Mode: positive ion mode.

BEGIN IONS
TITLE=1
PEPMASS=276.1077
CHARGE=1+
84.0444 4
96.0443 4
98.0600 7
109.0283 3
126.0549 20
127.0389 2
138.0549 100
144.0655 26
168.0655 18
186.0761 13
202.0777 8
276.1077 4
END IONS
Composition C11H18NO7+; not identified further. Likely class: Organooxygen compounds. Estimated probability 1.00. Eluted at 1.7 min.

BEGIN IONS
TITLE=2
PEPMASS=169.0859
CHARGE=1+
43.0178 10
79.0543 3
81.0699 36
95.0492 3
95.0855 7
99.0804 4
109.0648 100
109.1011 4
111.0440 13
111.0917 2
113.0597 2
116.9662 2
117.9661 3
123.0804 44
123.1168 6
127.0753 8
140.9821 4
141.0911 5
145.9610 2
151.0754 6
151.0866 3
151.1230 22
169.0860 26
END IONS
Likely formula C9H12O3 ([M+H]+, ion C9H13O3+). Estimated probability 0.82. Eluted at 1.8 min.
Ranked candidates for C9H12O3 [M+H]+: 3-methyl-2-(3-oxobutyl)-2H-furan-5-one, CC(=O)CCC1OC(=O)C=C1C, p=27%; 3,5-dimethyl-5-(2-oxopropyl)furan-2-one, CC(=O)CC1(C)C=C(C)C(=O)O1, p=14%; CC(=O)CCC1=C(C)COC1=O (in silico), p=5%; not listed, p=54%

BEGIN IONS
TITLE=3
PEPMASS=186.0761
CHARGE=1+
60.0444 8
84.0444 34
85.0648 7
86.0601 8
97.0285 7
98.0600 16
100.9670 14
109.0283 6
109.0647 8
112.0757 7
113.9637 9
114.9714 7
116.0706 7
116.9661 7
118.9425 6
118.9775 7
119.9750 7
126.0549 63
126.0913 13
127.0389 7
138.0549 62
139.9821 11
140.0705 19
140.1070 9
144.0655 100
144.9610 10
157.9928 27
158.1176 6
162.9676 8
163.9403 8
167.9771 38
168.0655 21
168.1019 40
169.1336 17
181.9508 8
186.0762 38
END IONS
Composition C8H12NO4+; not identified further. Estimated probability 1.00. Eluted at 1.8 min.

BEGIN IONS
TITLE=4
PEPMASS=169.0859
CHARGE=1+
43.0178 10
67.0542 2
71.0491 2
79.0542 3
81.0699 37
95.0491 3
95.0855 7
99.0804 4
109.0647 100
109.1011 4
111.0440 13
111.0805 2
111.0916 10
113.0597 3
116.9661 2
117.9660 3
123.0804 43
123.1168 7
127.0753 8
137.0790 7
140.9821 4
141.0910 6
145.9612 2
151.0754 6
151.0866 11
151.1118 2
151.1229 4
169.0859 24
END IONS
Likely formula C9H12O3 ([M+H]+, ion C9H13O3+). Estimated probability 0.81. Eluted at 1.9 min.
Ranked candidates for C9H12O3 [M+H]+: 3-methyl-2-(3-oxobutyl)-2H-furan-5-one, CC(=O)CCC1OC(=O)C=C1C, p=27%; 3,5-dimethyl-5-(2-oxopropyl)furan-2-one, CC(=O)CC1(C)C=C(C)C(=O)O1, p=14%; CC(=O)CCC1=C(C)COC1=O (in silico), p=5%; not listed, p=54%

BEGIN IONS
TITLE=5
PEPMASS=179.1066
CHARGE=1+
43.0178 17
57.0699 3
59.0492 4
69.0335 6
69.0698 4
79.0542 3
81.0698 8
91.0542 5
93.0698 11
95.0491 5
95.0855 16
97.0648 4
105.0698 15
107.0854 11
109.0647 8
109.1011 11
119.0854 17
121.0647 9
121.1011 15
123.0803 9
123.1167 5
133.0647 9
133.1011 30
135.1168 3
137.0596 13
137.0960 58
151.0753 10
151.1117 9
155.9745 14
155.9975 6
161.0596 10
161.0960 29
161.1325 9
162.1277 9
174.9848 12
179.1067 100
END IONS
Likely formula C11H14O2 ([M+H]+, ion C11H15O2+). Likely class: Organooxygen compounds. Estimated probability 0.79. Eluted at 1.9 min.
Ranked candidates for C11H14O2 [M+H]+: 3-acetyl-2,4,4-trimethylcyclohexa-2,5-dien-1-one, CC(=O)C1=C(C)C(=O)C=CC1(C)C, p=16%; 2,6-dimethyl-6-(2-oxopropyl)cyclohexa-2,4-dien-1-one, CC(=O)CC1(C)C=CC=C(C)C1=O, p=10%; 5-acetyl-4,6,6-trimethylcyclohexa-2,4-dien-1-one, CC(=O)C1=C(C)C=CC(=O)C1(C)C, p=7%; not listed, p=67%

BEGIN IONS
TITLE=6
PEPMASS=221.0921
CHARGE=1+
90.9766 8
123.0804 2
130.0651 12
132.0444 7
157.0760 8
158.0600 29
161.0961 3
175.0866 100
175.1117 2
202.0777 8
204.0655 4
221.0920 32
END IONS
Likely formula C11H12N2O3 ([M+H]+, ion C11H13N2O3+). Estimated probability 0.95. Eluted at 1.9 min.
Ranked candidates for C11H12N2O3 [M+H]+: Oxindolylalanine, NC(CC1C(=O)Nc2ccccc21)C(=O)O, p=51%; O=C(O)C1CC2c3ccccc3NOC2N1, p=4%; 2-(3-amino-2-oxo-3,4-dihydro-1H-quinolin-4-yl)acetic acid, NC1C(=O)Nc2ccccc2C1CC(=O)O, p=4%; O=C(O)C1CC2(O)c3ccccc3NC2N1, p=3%; not listed, p=38%

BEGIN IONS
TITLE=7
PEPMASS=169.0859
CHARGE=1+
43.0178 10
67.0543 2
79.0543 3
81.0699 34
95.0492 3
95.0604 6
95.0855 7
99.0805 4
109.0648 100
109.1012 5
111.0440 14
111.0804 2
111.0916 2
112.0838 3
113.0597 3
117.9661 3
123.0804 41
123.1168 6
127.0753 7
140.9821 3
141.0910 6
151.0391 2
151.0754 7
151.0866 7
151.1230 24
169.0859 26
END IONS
Likely formula C9H12O3 ([M+H]+, ion C9H13O3+). Estimated probability 0.81. Eluted at 2.0 min.
Ranked candidates for C9H12O3 [M+H]+: 3-methyl-2-(3-oxobutyl)-2H-furan-5-one, CC(=O)CCC1OC(=O)C=C1C, p=27%; 3,5-dimethyl-5-(2-oxopropyl)furan-2-one, CC(=O)CC1(C)C=C(C)C(=O)O1, p=14%; CC(=O)CCC1=C(C)COC1=O (in silico), p=5%; not listed, p=54%

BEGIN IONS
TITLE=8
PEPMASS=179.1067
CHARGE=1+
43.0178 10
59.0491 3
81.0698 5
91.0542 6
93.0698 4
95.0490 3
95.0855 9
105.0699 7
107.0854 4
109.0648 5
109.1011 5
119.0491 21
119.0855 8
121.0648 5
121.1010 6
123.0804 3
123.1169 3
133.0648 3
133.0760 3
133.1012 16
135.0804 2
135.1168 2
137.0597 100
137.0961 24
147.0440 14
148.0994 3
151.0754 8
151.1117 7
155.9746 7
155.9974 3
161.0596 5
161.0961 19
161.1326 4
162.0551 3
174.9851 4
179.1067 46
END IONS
Likely formula C11H14O2 ([M+H]+, ion C11H15O2+). Estimated probability 0.78. Eluted at 2.0 min.

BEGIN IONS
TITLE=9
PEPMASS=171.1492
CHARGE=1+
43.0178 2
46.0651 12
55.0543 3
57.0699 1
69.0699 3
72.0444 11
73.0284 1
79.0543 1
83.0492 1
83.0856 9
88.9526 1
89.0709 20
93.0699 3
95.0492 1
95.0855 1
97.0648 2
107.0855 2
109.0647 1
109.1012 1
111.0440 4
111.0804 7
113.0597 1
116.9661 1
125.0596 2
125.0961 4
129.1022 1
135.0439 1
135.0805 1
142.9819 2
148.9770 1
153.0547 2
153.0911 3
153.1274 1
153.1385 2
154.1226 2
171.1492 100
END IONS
Likely formula C9H18N2O ([M+H]+, ion C9H19N2O+). Estimated probability 0.94. Eluted at 2.0 min.
Ranked candidates for C9H18N2O [M+H]+: 3-Cyclohexyl-1,1-dimethylurea, CN(C)C(=O)NC1CCCCC1, p=38%; not listed, p=62%

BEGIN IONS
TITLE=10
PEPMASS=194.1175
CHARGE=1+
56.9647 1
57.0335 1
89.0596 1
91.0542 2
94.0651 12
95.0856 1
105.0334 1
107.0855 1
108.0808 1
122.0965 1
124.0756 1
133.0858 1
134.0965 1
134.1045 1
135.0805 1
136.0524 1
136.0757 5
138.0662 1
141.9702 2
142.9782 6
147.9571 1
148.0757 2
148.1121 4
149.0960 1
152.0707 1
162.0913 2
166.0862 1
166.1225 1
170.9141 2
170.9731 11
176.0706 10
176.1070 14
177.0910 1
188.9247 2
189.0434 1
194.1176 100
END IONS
Composition C11H16NO2+; not identified further. Estimated probability 0.98. Eluted at 2.0 min.

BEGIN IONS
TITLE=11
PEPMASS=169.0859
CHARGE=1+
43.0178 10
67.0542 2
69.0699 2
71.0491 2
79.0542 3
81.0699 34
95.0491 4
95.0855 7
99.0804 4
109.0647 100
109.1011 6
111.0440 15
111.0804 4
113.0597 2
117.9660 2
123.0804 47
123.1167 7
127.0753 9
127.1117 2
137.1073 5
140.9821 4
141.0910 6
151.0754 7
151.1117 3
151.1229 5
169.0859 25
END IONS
Likely formula C9H12O3 ([M+H]+, ion C9H13O3+). Estimated probability 0.82. Eluted at 2.1 min.
Ranked candidates for C9H12O3 [M+H]+: 3-methyl-2-(3-oxobutyl)-2H-furan-5-one, CC(=O)CCC1OC(=O)C=C1C, p=27%; 3,5-dimethyl-5-(2-oxopropyl)furan-2-one, CC(=O)CC1(C)C=C(C)C(=O)O1, p=14%; CC(=O)CCC1=C(C)COC1=O (in silico), p=5%; not listed, p=54%

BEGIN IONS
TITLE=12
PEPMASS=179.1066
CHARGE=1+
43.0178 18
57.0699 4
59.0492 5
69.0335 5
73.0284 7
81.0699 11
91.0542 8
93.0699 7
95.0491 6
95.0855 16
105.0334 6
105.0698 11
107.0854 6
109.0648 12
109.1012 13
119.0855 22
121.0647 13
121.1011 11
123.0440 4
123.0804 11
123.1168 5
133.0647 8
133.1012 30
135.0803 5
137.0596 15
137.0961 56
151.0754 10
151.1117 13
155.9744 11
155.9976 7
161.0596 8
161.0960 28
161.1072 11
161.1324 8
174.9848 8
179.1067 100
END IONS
Composition C11H15O2+; not identified further. Likely class: Organooxygen compounds. Estimated probability 1.00. Eluted at 2.1 min.

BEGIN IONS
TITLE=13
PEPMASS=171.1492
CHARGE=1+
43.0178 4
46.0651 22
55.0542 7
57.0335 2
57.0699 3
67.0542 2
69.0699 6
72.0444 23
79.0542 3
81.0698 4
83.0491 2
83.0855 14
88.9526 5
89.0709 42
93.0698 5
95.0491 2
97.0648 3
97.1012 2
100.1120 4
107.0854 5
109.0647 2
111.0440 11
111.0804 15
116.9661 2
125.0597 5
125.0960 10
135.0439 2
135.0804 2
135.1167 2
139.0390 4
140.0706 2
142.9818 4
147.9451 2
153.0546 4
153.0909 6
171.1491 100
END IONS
Likely formula C9H18N2O ([M+H]+, ion C9H19N2O+). Estimated probability 0.95. Eluted at 2.1 min.
Ranked candidates for C9H18N2O [M+H]+: 3-Cyclohexyl-1,1-dimethylurea, CN(C)C(=O)NC1CCCCC1, p=38%; not listed, p=62%

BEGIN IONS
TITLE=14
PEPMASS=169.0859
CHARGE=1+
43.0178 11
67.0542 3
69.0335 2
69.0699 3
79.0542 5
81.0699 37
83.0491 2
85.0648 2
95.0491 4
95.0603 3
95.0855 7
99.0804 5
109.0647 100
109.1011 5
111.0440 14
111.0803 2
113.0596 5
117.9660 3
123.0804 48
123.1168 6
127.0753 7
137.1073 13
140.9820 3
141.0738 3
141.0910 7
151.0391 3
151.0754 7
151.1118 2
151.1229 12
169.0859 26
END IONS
Likely formula C9H12O3 ([M+H]+, ion C9H13O3+). Estimated probability 0.82. Eluted at 2.2 min.
Ranked candidates for C9H12O3 [M+H]+: 3-methyl-2-(3-oxobutyl)-2H-furan-5-one, CC(=O)CCC1OC(=O)C=C1C, p=27%; 3,5-dimethyl-5-(2-oxopropyl)furan-2-one, CC(=O)CC1(C)C=C(C)C(=O)O1, p=14%; CC(=O)CCC1=C(C)COC1=O (in silico), p=5%; not listed, p=54%

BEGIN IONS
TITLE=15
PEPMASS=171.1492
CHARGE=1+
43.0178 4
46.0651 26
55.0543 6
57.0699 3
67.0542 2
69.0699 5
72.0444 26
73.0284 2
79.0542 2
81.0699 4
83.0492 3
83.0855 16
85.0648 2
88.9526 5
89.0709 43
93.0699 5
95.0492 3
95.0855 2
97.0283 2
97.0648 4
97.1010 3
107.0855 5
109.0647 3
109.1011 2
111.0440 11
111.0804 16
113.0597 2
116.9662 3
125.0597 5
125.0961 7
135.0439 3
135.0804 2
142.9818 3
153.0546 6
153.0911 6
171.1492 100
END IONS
Likely formula C9H18N2O ([M+H]+, ion C9H19N2O+). Estimated probability 0.95. Eluted at 2.2 min.
Ranked candidates for C9H18N2O [M+H]+: 3-Cyclohexyl-1,1-dimethylurea, CN(C)C(=O)NC1CCCCC1, p=38%; not listed, p=62%

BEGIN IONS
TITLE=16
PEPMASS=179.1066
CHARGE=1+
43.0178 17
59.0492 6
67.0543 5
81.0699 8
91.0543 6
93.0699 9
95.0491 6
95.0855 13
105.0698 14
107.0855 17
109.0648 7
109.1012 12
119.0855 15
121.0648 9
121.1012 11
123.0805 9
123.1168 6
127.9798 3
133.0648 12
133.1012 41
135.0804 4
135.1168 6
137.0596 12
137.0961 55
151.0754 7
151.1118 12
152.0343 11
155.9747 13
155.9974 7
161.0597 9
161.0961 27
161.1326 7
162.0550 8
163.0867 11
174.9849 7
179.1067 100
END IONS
Composition C11H15O2+; not identified further. Likely class: Organooxygen compounds. Estimated probability 1.00. Eluted at 2.2 min.

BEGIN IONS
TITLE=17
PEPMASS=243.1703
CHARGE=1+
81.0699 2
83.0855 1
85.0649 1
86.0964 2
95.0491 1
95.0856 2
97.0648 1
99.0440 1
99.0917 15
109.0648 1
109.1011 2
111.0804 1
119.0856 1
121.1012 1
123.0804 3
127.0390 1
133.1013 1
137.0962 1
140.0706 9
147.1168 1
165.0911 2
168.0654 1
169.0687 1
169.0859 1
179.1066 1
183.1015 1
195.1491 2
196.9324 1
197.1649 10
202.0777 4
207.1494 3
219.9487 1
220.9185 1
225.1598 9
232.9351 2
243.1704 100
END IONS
Likely formula C12H22N2O3 ([M+H]+, ion C12H23N2O3+). Estimated probability 0.82. Eluted at 2.3 min.

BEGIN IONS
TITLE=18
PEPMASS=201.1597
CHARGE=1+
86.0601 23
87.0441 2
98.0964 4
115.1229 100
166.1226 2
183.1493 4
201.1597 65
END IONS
Composition C10H21N2O2+; not identified further. Estimated probability 1.00. Eluted at 2.3 min.

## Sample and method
Source given for the study: environmental samples
Preparation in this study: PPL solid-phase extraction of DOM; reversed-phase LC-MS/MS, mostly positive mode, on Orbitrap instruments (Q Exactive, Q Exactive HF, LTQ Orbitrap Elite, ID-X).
This injection: material: algae extract; extract: PPL solid-phase extraction; method: laboratory 19
Study: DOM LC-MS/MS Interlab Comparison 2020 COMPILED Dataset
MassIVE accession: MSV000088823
